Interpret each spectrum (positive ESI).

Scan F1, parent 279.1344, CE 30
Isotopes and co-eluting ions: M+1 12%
72.0809=27 "C4H10N+"
89.1075=24 "C4H13N2+"
115.0867=1
173.0237=5
191.0341=100 "C10H7O4+ (C4H12N2 lost)"
191.0747=1
244.0973=7 "C14H14NO3+ (H2O + NH3 lost)"
261.1237=4 "C14H17N2O3+ (H2O lost)"
262.1078=18 "C14H16NO4+ (NH3 lost)"
279.1343=51 "precursor"
-> Ion C14H19N2O4+, likely [M+H]+ of C14H18N2O4; structure open. Likely class: Cinnamic acids and derivatives. It comes off at 6.0 min.
Structure candidates for C14H18N2O4 [M+H]+, most likely first: NCCCCNC(=O)C=Cc1ccc(O)c(C(=O)O)c1 (in silico), p=12%; not listed, p=88%

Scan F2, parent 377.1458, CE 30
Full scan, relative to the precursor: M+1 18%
53.0389=1 "C4H5+"
57.0338=3 "C3H5O+"
61.0288=1 "C2H5O2+"
69.0337=4 "C4H5O+"
71.0129=1 "C3H3O2+"
71.0493=2 "C4H7O+"
73.0286=1 "C3H5O2+"
75.0441=1 "C3H7O2+"
81.0337=1 "C5H5O+"
99.0442=4 "C5H7O2+"
117.0549=1 "C5H9O3+"
172.0876=2 "C10H10N3+"
200.0821=1 "C11H10N3O+"
214.1717=1
216.0767=1 "C11H10N3O2+"
243.0879=53 "C12H11N4O2+ (piece *n1c2nc(=O)[nH]c(=O)c-2nc2cc(C)c(C)cc21)"
359.1353=4 "C17H19N4O5+ (H2O lost)"
377.1458=100 "precursor"
-> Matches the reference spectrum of Riboflavin. Formula C17H20N4O6, ion [M+H]+, structure c1c(C)c(C)cc2c1nc1c(=O)[nH]c(=O)nc-1n2CC(O)C(O)C(O)CO. It comes off at 6.0 min.

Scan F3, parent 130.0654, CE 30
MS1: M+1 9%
84.0445=1
103.0543=3 "C8H7+ (HCN lost)"
130.0653=100 "precursor"
-> Ion formula C9H8N+; adduct and structure open. It comes off at 6.0 min.

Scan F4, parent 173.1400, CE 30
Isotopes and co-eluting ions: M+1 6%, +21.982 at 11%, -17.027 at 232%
60.0561=1
72.0445=4
72.0809=5
73.0399=1
113.1075=30 "C6H13N2+ (CH4N2O lost)"
114.0915=80 "C6H12NO+ (piece *CCCCNC(C)=O)"
115.0867=14 "C5H11N2O+ (C2H6N2 lost)"
117.0335=1
131.1181=7 "C6H15N2O+ (CH2N2 lost)"
156.1134=56 "C7H14N3O+ (NH3 lost)"
173.1400=100 "precursor"
-> Putatively Acetylagmatine (C7H16N4O, [M+H]+): CC(=O)NCCCCN=C(N)N. It comes off at 6.1 min.

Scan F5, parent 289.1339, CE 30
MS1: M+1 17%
130.0652=2 "C9H8N+"
142.0650=1 "C10H8N+"
144.0809=5 "C10H10N+"
146.0601=4 "C9H8NO+"
160.0759=7 "C10H10NO+"
172.0758=9 "C11H10NO+"
256.1001=1 "C18H12N2+•"
257.1079=4 "C18H13N2+ (CH4O lost)"
258.1157=3 "C18H14N2+•"
259.0869=1 "C17H11N2O+ (C2H6 lost)"
272.0942=2
273.1023=4 "C18H13N2O+ (CH4 lost)"
274.1103=11 "C18H14N2O+•"
287.1182=10
289.1337=100 "precursor"
-> Ion C19H17N2O+, likely [M+H]+ of C19H16N2O; structure open. It comes off at 6.0 min.

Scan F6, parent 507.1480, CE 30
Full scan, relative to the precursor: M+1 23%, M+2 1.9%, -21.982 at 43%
185.0423=1
212.9993=1
213.0255=1
227.0532=2 "C8H12NaO6+"
259.0945=35 "C13H16NaO4+"
271.0429=6 "C9H12NaO8+"
421.1475=7 "C19H26NaO9+ (C3H2O3 lost)"
463.1579=32 "C21H28NaO10+ (CO2 lost)"
507.1479=100 "precursor"
-> Ion C22H28NaO12+, likely [M+Na]+ of C22H28O12; structure open. It comes off at 6.1 min.

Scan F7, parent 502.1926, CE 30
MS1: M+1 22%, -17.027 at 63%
85.0285=34 "C4H5O2+"
86.0964=2
97.0284=6 "C5H5O2+"
99.0440=2
105.0183=3
109.0284=3
127.0388=12 "C6H7O3+"
135.0804=4
145.0501=3
153.0911=13 "C9H13O2+"
159.0282=3
172.0969=3
177.0911=9 "C11H13O2+"
181.0494=2
191.1063=2
195.1012=3
209.1185=14 "C12H17O3+"
219.1023=14 "C13H15O3+"
231.0515=2
237.1124=100 "C13H17O4+"
237.1398=2
247.2301=2
-> Ion C22H32NO12+, likely [M+NH4]+ of C22H28O12; structure open. It comes off at 6.1 min.

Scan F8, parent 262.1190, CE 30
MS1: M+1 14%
76.0394=22 "C2H6NO2+"
160.0758=44 "C10H10NO+"
187.0868=6 "C11H11N2O+ (C2H5NO2 lost)"
216.1141=2
230.0691=2
245.0921=1
247.0953=3
262.1189=100 "precursor"
-> Ion formula C13H16N3O3+; adduct and structure open. It comes off at 6.1 min.

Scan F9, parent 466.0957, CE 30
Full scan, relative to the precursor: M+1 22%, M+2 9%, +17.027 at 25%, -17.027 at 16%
85.0286=5 "C4H5O2+"
127.0389=2
130.0653=43 "C9H8N+"
145.0500=3
156.0684=2
162.0375=3
174.0374=11 "C10H8NS+"
189.0482=3
190.0560=5
207.0590=100 "C10H11N2OS+"
369.1120=4
-> Ion C16H24N3O9S2+, likely [M+NH4]+ of C16H20N2O9S2; structure open. Likely class: Organooxygen compounds. It comes off at 6.0 min.
Structure candidates for C16H20N2O9S2 [M+NH4]+, most likely first: Indolylmethyl glucosinolate, O=S(=O)(O)ON=C(Cc1c[nH]c2ccccc12)SC1OC(CO)C(O)C(O)C1O, p=30%; O=S(=O)(O)ON=C(Cc1cc2ccccc2[nH]1)SC1OC(CO)C(O)C(O)C1O, p=5%; not listed, p=65%

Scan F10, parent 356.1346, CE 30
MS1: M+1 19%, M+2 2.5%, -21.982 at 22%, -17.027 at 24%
85.0285=1
89.0296=1
89.0356=1
117.0573=2
132.0807=10 "C9H10N+"
148.0757=13 "C9H10NO+"
150.0550=1
160.0759=6 "C10H10NO+"
166.0861=1
176.0709=37 "C10H10NO2+"
194.0815=24 "C10H12NO3+"
194.1020=1
338.1223=2
356.1342=100 "precursor"
-> Tentative composition C16H22NO8+. It comes off at 6.1 min.

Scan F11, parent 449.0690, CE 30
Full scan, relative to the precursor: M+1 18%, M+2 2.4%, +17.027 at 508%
71.9904=2 "C2H2NS+"
85.0285=11 "C4H5O2+"
97.0286=3 "C5H5O2+"
99.0444=1
109.0283=2
117.0584=1
127.0391=7 "C6H7O3+"
130.0653=61 "C9H8N+ indolylmethyl (quinolinium)"
145.0500=3 "C6H9O4+"
149.0296=2
156.0682=3
162.0372=6 "C9H8NS+"
172.0760=2 "C11H10NO+"
173.0296=3 "C3H9O8+"
174.0374=18 "C10H8NS+"
189.0484=5 "C10H9N2S+"
190.0562=7
207.0589=100 "C10H11N2OS+"
213.1369=2
237.1124=3
249.0697=1
303.0495=2
-> Neutral formula C16H20N2O9S2 ([M+H]+); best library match Indolylmethyl glucosinolate, SMILES O=S(=O)(O)ON=C(Cc1c[nH]c2ccccc12)SC1OC(CO)C(O)C(O)C1O. (Organic oxygen compounds / Organooxygen compounds). It comes off at 6.0 min.

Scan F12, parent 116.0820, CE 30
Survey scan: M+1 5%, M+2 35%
56.0500=1 "C3H6N+ (CH4N2O lost)"
57.0338=4 "C3H5O+ (CH5N3 lost)"
60.0559=12
70.0652=11
72.0558=12
74.0601=8 "C3H8NO+ (CH2N2 lost)"
98.0714=75 "C4H8N3+ (H2O lost)"
99.0557=2 "C4H7N2O+ (NH3 lost)"
116.0820=100 "precursor"
-> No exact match. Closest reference: 3-Guanidinopropionic acid, N=C(N)NCCC(=O)O ([M+H]+ 132.0768), shifted by -15.9949 (-O). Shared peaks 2, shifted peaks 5. Likely C4H9N3O, observed as [M+H]+. The link is tentative. It comes off at 6.1 min.

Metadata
Organism or sample type: Arabidopsis thaliana
Instrument: Thermo Q Exactive HF hybrid Orbitrap
Run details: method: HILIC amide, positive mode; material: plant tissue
Data set: Arabidopsis Nit1 knockout metabolomics
